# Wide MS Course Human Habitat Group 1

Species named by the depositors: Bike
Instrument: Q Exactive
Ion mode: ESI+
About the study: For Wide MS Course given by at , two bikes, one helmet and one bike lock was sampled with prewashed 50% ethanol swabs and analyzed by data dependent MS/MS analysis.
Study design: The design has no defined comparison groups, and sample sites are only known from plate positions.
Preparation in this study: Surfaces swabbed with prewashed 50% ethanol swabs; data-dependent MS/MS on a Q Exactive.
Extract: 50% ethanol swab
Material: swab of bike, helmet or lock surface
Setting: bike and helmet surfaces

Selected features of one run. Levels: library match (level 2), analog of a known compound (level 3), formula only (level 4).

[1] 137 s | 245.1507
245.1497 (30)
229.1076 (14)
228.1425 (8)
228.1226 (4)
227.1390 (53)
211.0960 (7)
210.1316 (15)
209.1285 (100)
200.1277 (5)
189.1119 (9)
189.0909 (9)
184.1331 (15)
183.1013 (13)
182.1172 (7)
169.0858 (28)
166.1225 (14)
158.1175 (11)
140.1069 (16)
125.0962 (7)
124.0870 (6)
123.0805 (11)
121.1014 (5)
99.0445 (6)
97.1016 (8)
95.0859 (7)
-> The ion is C11H21N2O4+. (p = 0.99).
Peaks: 95.0859: C7H11+ | 97.1016: C7H13+ | 99.0445: C5H7O2+ | 140.1069: C8H14NO+ | 158.1175: C8H16NO2+ (loss of C3H5NO2) | 166.1225: C10H16NO+ (loss of CH5NO3) | 169.0858: C9H13O3+ (loss of C2H8N2O) | 182.1172: C10H16NO2+ (loss of CH5NO2) | 183.1013: C10H15O3+ (loss of CH6N2O) | 184.1331: C10H18NO2+ (loss of CH3NO2) | 189.1119: C9H17O4+ (loss of C2H4N2) | 200.1277: C10H18NO3+ (loss of CH3NO) | 209.1285: C11H17N2O2+ (loss of 2 H2O) | 227.1390: C11H19N2O3+ (loss of H2O) | 228.1226: C11H18NO4+ (loss of NH3) | 245.1497: precursor

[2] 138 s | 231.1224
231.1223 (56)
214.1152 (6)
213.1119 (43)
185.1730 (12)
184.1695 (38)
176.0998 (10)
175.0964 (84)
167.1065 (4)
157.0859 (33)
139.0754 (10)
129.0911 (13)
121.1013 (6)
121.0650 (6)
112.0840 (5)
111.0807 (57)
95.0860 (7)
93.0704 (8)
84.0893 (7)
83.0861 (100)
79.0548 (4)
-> C11H19O5+; most likely C11H18O5 as [M+H]+. No structure assigned. (p = 0.81).
Peaks: 79.0548: C6H7+ | 83.0861: C6H11+ | 93.0704: C7H9+ | 95.0860: C7H11+ | 111.0807: C7H11O+ | 121.0650: C8H9O+ | 129.0911: C7H13O2+ | 139.0754: C8H11O2+ (loss of C3H8O3) | 157.0859: C8H13O3+ (loss of C3H6O2) | 167.1065: C10H15O2+ (loss of CH2O2 + H2O) | 175.0964: C8H15O4+ (loss of C3H4O) | 213.1119: C11H17O4+ (loss of H2O) | 231.1223: precursor
Candidates for C11H18O5 [M+H]+, with the chance of each: 8-(oxiran-2-ylmethoxy)-8-oxooctanoic acid, O=C(O)CCCCCCC(=O)OCC1CO1 23% | none of these 77%

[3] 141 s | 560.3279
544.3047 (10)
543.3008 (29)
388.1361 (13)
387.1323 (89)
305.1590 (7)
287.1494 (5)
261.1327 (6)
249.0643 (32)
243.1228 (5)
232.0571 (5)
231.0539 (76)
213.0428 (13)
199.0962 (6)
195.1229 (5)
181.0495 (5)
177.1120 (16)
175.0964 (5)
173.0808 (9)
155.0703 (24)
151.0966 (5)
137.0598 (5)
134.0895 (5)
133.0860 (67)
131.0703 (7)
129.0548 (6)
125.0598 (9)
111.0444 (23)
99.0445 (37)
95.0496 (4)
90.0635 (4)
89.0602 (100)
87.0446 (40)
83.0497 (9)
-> The ion is C24H50NO13+. (p = 0.95).
Peaks: 83.0497: C5H7O+ | 87.0446: C4H7O2+ | 89.0602: C4H9O2+ | 95.0496: C6H7O+ | 99.0445: C5H7O2+ | 111.0444: C6H7O2+ | 125.0598: C7H9O2+ | 129.0548: C6H9O3+ | 131.0703: C6H11O3+ | 133.0860: C6H13O3+ | 137.0598: C8H9O2+ | 151.0966: C6H15O4+ | 155.0703: C8H11O3+ | 173.0808: C8H13O4+ | 175.0964: C8H15O4+ | 177.1120: C8H17O4+ | 181.0495: C9H9O4+ | 195.1229: C8H19O5+ | 199.0962: C10H15O4+ | 213.0428: C12H7NO3+• | 231.0539: C12H9NO4+• | 243.1228: C12H19O5+ | 249.0643: C12H11NO5+• | 261.1327: C12H21O6+ | 287.1494: C14H23O6+ | 305.1590: C14H25O7+ | 543.3008: C24H47O13+ (loss of NH3)

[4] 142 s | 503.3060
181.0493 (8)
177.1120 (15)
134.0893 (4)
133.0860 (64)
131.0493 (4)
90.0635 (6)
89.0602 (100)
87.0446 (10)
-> Level 2: undecaethylene glycol | C22H46O12 | [M+H]+ | OCCOCCOCCOCCOCCOCCOCCOCCOCCOCCOCCO Stereochemistry is not determined. Compound class: Organic oxygen compounds > Organooxygen compounds.
Peaks: 87.0446: C4H7O2+ | 89.0602: C4H9O2+ from *CCOCCO | 133.0860: C6H13O3+ from *CCOCCOCCO | 177.1120: C8H17O4+ from *CCOCCOCCOCCO

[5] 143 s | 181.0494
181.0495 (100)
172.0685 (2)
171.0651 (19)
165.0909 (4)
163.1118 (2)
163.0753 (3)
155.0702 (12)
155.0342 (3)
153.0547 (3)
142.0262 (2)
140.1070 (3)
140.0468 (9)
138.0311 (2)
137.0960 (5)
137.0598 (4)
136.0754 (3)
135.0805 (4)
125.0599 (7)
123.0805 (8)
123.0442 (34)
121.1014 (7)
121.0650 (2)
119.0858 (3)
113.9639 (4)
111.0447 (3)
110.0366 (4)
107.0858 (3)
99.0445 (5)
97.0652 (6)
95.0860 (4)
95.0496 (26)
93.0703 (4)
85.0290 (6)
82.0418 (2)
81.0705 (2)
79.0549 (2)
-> The ion is C9H9O4+. Possibly formed in the source. (p = 1.00).
Peaks: 79.0549: C6H7+ | 81.0705: C6H9+ (loss of C3O4) | 85.0290: C4H5O2+ (loss of C5H4O2) | 93.0703: C7H9+ (loss of C2O4) | 95.0496: C6H7O+ (loss of C3H2O3) | 97.0652: C6H9O+ (loss of C3O3) | 99.0445: C5H7O2+ (loss of C4H2O2) | 110.0366: C6H6O2+• | 111.0447: C6H7O2+ (loss of C3H2O2) | 123.0442: C7H7O2+ (loss of C2H2O2) | 125.0599: C7H9O2+ (loss of C2O2) | 137.0598: C8H9O2+ (loss of CO2) | 140.0468: C7H8O3+• | 153.0547: C8H9O3+ (loss of CO) | 155.0342: C7H7O4+ (loss of C2H2) | 181.0495: precursor

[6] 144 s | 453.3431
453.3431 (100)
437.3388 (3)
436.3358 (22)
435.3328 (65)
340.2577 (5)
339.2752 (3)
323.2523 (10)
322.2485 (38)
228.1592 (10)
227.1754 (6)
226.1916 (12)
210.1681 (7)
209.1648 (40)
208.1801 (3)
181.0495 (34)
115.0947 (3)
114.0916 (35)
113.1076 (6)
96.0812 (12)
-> The ion is C24H45N4O4+. Likely class: Lactams. (p = 0.99).
Peaks: 96.0812: C6H10N+ | 113.1076: C6H13N2+ | 114.0916: C6H12NO+ | 181.0495: C9H9O4+ | 208.1801: C12H22N3+ | 209.1648: C12H21N2O+ | 226.1916: C12H24N3O+ | 227.1754: C12H23N2O2+ | 228.1592: C12H22NO3+ | 322.2485: C18H32N3O2+ | 339.2752: C18H35N4O2+ | 435.3328: C24H43N4O3+ (loss of H2O) | 453.3431: precursor

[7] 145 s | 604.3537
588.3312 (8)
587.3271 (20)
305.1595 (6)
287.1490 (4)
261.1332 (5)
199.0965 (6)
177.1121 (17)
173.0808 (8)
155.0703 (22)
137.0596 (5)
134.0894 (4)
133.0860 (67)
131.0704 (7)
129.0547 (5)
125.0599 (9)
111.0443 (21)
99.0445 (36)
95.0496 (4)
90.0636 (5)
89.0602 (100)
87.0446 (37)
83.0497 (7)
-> C26H54NO14+; most likely C26H50O14 as [M+NH4]+. No structure assigned. (p = 0.97).
Peaks: 83.0497: C5H7O+ | 87.0446: C4H7O2+ | 89.0602: C4H9O2+ | 95.0496: C6H7O+ | 99.0445: C5H7O2+ | 111.0443: C6H7O2+ | 125.0599: C7H9O2+ | 129.0547: C6H9O3+ | 131.0704: C6H11O3+ | 133.0860: C6H13O3+ | 137.0596: C8H9O2+ | 155.0703: C8H11O3+ | 173.0808: C8H13O4+ | 177.1121: C8H17O4+ | 199.0965: C10H15O4+ | 261.1332: C12H21O6+ | 287.1490: C14H23O6+ | 305.1595: C14H25O7+ | 587.3271: C26H51O14+ (loss of NH3)

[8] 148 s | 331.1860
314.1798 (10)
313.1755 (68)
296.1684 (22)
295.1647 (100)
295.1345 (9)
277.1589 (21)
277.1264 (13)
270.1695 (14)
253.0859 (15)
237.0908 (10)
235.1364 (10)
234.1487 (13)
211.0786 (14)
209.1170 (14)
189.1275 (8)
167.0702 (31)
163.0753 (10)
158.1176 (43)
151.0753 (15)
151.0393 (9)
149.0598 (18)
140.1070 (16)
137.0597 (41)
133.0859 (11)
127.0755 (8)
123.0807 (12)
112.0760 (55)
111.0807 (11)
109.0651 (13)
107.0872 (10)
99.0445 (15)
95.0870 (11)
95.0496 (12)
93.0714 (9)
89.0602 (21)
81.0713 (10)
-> C15H27N2O6+; most likely C15H26N2O6 as [M+H]+. No structure assigned. (p = 0.76).
Peaks: 89.0602: C4H9O2+ | 95.0496: C6H7O+ | 99.0445: C5H7O2+ | 109.0651: C7H9O+ | 111.0807: C7H11O+ | 112.0760: C6H10NO+ | 127.0755: C7H11O2+ | 133.0859: C6H13O3+ | 137.0597: C8H9O2+ | 140.1070: C8H14NO+ | 149.0598: C9H9O2+ | 151.0393: C8H7O3+ | 151.0753: C9H11O2+ | 158.1176: C8H16NO2+ | 163.0753: C10H11O2+ | 167.0702: C9H11O3+ | 189.1275: C13H17O+ | 209.1170: C12H17O3+ | 234.1487: C14H20NO2+ (loss of CH7NO4) | 270.1695: C14H24NO4+ (loss of CH3NO2) | 295.1647: C15H23N2O4+ (loss of 2 H2O) | 313.1755: C15H25N2O5+ (loss of H2O)

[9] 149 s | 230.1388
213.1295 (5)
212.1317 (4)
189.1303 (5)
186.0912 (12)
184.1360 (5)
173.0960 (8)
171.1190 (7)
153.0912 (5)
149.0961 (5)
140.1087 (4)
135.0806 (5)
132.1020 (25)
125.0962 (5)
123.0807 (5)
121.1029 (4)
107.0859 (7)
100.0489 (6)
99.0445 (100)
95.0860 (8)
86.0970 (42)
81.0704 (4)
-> The ion is C11H20NO4+. Likely class: Carboxylic acids and derivatives. (p = 0.99).
Peaks: 81.0704: C6H9+ | 86.0970: C5H12N+ | 95.0860: C7H11+ | 99.0445: C5H7O2+ | 107.0859: C8H11+ | 132.1020: C6H14NO2+ (loss of C5H6O2) | 135.0806: C9H11O+ (loss of C2H9NO3) | 149.0961: C10H13O+ (loss of CH7NO3) | 153.0912: C9H13O2+ (loss of C2H7NO2)

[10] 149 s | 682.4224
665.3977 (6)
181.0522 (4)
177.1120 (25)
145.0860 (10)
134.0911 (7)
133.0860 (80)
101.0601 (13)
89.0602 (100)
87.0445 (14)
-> C29H64NO16+; most likely C29H60O16 as [M+NH4]+. No structure assigned. (p = 0.80).
Peaks: 87.0445: C4H7O2+ | 89.0602: C4H9O2+ | 101.0601: C5H9O2+ | 133.0860: C6H13O3+ | 145.0860: C7H13O3+ | 177.1120: C8H17O4+ | 665.3977: C29H61O16+ (loss of NH3)
Candidates for C29H60O16 [M+NH4]+, with the chance of each: OCCOCCOCCOCCOCCOCCOCCOCC(O)COCCOCCOCCOCCOCCOCCO (in silico) 12% | COC(O)COCCOCCOCCOCCOCCOCCOCCOCCOCCOCCOCCOCCOCCO 5% | OCCOCCOCCOCCOCCOCCOCC(O)CC(O)COCCOCCOCCOCCOCCOCCO (in silico) 4% | none of these 79%

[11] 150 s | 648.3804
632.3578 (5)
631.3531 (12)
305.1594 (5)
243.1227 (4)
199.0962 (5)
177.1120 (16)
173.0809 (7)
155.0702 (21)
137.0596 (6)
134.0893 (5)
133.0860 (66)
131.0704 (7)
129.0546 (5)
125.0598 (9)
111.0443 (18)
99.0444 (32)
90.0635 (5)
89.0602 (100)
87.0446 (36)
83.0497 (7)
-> C28H58NO15+; most likely C28H54O15 as [M+NH4]+. No structure assigned. (p = 0.97).
Peaks: 83.0497: C5H7O+ | 87.0446: C4H7O2+ | 89.0602: C4H9O2+ | 99.0444: C5H7O2+ | 111.0443: C6H7O2+ | 125.0598: C7H9O2+ | 129.0546: C6H9O3+ | 131.0704: C6H11O3+ | 133.0860: C6H13O3+ | 137.0596: C8H9O2+ | 155.0702: C8H11O3+ | 173.0809: C8H13O4+ | 177.1120: C8H17O4+ | 199.0962: C10H15O4+ | 243.1227: C12H19O5+ | 305.1594: C14H25O7+ | 631.3531: C28H55O15+ (loss of NH3)
Candidates for C28H54O15 [M+NH4]+, with the chance of each: OCCOCCOCCOCCOCCOCCOC1COC2C(OCCOCCOCCOCCOCCO)COC12 (in silico) 14% | none of these 86%

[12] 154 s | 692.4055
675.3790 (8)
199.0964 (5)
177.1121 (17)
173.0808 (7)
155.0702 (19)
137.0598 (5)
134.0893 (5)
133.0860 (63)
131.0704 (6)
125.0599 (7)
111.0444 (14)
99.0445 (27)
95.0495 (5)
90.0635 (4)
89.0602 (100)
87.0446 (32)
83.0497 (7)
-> C30H62NO16+; most likely C30H58O16 as [M+NH4]+. No structure assigned. (p = 0.98).
Peaks: 83.0497: C5H7O+ | 87.0446: C4H7O2+ | 89.0602: C4H9O2+ | 95.0495: C6H7O+ | 99.0445: C5H7O2+ | 111.0444: C6H7O2+ | 125.0599: C7H9O2+ | 131.0704: C6H11O3+ | 133.0860: C6H13O3+ | 137.0598: C8H9O2+ | 155.0702: C8H11O3+ | 173.0808: C8H13O4+ | 177.1121: C8H17O4+ | 199.0964: C10H15O4+ | 675.3790: C30H59O16+ (loss of NH3)

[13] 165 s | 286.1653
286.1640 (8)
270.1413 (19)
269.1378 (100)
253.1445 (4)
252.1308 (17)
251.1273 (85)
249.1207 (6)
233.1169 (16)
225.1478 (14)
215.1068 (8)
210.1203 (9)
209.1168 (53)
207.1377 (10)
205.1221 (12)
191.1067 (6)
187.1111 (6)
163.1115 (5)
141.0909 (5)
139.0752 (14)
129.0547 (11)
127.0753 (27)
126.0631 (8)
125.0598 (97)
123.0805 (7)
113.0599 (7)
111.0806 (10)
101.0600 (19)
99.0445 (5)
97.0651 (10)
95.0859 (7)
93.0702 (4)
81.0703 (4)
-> C14H24NO5+; most likely C14H20O5 as [M+NH4]+. No structure assigned. (p = 0.98).
Peaks: 81.0703: C6H9+ | 93.0702: C7H9+ | 95.0859: C7H11+ | 97.0651: C6H9O+ | 99.0445: C5H7O2+ | 101.0600: C5H9O2+ | 111.0806: C7H11O+ | 113.0599: C6H9O2+ | 125.0598: C7H9O2+ | 127.0753: C7H11O2+ | 129.0547: C6H9O3+ | 139.0752: C8H11O2+ | 141.0909: C8H13O2+ | 163.1115: C11H15O+ | 187.1111: C13H15O+ (loss of CH9NO4) | 191.1067: C12H15O2+ (loss of C2H9NO3) | 205.1221: C13H17O2+ (loss of CH7NO3) | 207.1377: C13H19O2+ (loss of CH5NO3) | 209.1168: C12H17O3+ (loss of C2H7NO2) | 215.1068: C14H15O2+ (loss of H9NO3) | 233.1169: C14H17O3+ (loss of 2 H2O + NH3) | 251.1273: C14H19O4+ (loss of H2O + NH3) | 269.1378: C14H21O5+ (loss of NH3) | 286.1640: precursor
Candidates for C14H20O5 [M+NH4]+, with the chance of each: CC1(C2CCC(C3(C)CCC(=O)O3)O2)CCC(=O)O1 47% | none of these 53%

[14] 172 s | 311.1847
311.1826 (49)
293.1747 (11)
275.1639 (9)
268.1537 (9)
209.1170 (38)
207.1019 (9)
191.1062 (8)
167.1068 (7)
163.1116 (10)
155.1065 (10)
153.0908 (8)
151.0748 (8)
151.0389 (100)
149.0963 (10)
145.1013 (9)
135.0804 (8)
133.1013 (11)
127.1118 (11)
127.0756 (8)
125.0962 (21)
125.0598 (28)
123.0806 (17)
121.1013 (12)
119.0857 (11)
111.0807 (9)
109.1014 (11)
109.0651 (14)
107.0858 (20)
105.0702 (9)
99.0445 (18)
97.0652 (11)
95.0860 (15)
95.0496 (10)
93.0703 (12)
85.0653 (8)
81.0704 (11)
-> Ion formula probably C17H27O5+. Possibly formed in the source. (p = 0.73).
Peaks: 81.0704: C6H9+ | 85.0653: C5H9O+ | 93.0703: C7H9+ | 95.0496: C6H7O+ | 95.0860: C7H11+ | 97.0652: C6H9O+ | 99.0445: C5H7O2+ | 105.0702: C8H9+ | 107.0858: C8H11+ | 109.0651: C7H9O+ | 109.1014: C8H13+ | 111.0807: C7H11O+ | 119.0857: C9H11+ | 125.0598: C7H9O2+ | 127.0756: C7H11O2+ | 127.1118: C8H15O+ | 133.1013: C10H13+ | 135.0804: C9H11O+ | 145.1013: C11H13+ | 149.0963: C10H13O+ | 151.0389: C8H7O3+ | 151.0748: C9H11O2+ | 153.0908: C9H13O2+ | 155.1065: C9H15O2+ | 163.1116: C11H15O+ | 167.1068: C10H15O2+ | 191.1062: C12H15O2+ | 207.1019: C12H15O3+ | 209.1170: C12H17O3+ | 275.1639: C17H23O3+ (loss of 2 H2O) | 293.1747: C17H25O4+ (loss of H2O) | 311.1826: precursor

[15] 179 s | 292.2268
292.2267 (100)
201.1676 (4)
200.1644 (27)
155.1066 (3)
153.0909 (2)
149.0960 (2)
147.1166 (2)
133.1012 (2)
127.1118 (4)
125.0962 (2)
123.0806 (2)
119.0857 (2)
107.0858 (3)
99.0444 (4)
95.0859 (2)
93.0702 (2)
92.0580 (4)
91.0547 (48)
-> The ion is C18H30NO2+. Likely class: Benzene and substituted derivatives. (p = 1.00).
Peaks: 91.0547: C7H7+ | 93.0702: C7H9+ | 95.0859: C7H11+ | 99.0444: C5H7O2+ | 107.0858: C8H11+ | 119.0857: C9H11+ | 127.1118: C8H15O+ | 133.1012: C10H13+ | 147.1166: C11H15+ | 149.0960: C10H13O+ | 153.0909: C9H13O2+ | 155.1066: C9H15O2+ | 200.1644: C11H22NO2+ (loss of C7H8) | 292.2267: precursor

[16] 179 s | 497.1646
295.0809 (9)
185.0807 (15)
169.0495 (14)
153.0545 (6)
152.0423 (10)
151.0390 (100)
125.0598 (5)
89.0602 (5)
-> The ion is C23H29O12+. Likely class: Tannins. (p = 1.00).
Peaks: 89.0602: C4H9O2+ | 125.0598: C7H9O2+ | 151.0390: C8H7O3+ | 153.0545: C8H9O3+ | 169.0495: C8H9O4+ | 185.0807: C9H13O4+ | 295.0809: C14H15O7+

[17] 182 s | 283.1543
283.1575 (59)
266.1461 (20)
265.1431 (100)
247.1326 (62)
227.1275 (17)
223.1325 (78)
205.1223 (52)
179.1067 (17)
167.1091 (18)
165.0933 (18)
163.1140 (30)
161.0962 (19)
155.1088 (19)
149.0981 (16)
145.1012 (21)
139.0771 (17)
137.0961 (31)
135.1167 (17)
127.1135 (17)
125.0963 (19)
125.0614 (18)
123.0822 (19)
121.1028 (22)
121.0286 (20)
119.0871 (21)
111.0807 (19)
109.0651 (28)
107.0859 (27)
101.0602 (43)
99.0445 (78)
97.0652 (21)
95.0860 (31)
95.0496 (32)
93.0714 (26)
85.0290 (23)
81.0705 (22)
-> No confident match or formula.

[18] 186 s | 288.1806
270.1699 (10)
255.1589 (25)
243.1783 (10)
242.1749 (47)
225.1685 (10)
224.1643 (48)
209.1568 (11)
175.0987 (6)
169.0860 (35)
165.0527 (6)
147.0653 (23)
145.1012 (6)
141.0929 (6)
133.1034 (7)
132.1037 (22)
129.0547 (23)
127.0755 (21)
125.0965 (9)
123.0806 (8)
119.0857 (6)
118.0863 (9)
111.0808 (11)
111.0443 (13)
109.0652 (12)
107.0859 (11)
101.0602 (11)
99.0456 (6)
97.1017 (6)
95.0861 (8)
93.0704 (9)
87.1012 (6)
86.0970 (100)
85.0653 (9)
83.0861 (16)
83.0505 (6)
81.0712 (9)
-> C14H26NO5+; most likely C14H25NO5 as [M+H]+. No structure assigned. Likely class: Carboxylic acids and derivatives. (p = 0.97).
Peaks: 83.0861: C6H11+ | 85.0653: C5H9O+ | 86.0970: C5H12N+ | 93.0704: C7H9+ | 95.0861: C7H11+ | 97.1017: C7H13+ | 101.0602: C5H9O2+ | 107.0859: C8H11+ | 109.0652: C7H9O+ | 111.0443: C6H7O2+ | 111.0808: C7H11O+ | 118.0863: C5H12NO2+ | 119.0857: C9H11+ | 127.0755: C7H11O2+ | 129.0547: C6H9O3+ | 145.1012: C11H13+ | 147.0653: C6H11O4+ | 169.0860: C9H13O3+ | 224.1643: C13H22NO2+ (loss of CH2O2 + H2O) | 242.1749: C13H24NO3+ (loss of CH2O2) | 270.1699: C14H24NO4+ (loss of H2O)
